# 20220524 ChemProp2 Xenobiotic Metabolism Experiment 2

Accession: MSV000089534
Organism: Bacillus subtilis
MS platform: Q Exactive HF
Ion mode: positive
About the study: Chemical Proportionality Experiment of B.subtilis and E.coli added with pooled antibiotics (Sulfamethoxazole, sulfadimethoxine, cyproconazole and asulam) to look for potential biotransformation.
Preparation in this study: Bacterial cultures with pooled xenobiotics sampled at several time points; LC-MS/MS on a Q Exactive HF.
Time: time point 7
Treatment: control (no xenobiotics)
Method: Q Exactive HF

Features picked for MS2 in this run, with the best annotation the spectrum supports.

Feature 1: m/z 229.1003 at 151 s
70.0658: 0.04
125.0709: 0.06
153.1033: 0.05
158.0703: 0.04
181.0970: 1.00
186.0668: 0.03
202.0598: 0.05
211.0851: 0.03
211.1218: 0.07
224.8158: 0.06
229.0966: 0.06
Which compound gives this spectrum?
Likely formula C10H16N2O2S ([M+H]+, ion C10H17N2O2S+).
Ranked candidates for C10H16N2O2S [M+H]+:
  cyclo(methionylpropyl), CSCCC1NC(=O)C2CCCN2C1=O: 0.28
  something else: 0.72

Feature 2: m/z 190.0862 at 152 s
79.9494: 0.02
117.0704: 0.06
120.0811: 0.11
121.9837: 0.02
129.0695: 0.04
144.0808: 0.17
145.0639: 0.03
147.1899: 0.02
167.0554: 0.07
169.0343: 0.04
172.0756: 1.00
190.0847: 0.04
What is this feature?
Fragment formulas: 172.0756 C11H10NO+, 144.0808 C10H10N+, 120.0811 C8H10N+. Likely formula C11H11NO2 ([M+H]+, ion C11H12NO2+).

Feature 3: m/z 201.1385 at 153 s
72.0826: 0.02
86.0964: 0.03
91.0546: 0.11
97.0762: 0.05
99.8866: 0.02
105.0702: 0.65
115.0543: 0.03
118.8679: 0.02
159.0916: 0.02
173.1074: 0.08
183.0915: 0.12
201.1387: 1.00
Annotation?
Fragments: 105.0702 C8H9+, 91.0546 C7H7+. Ion formula C13H17N2+; adduct and structure open.
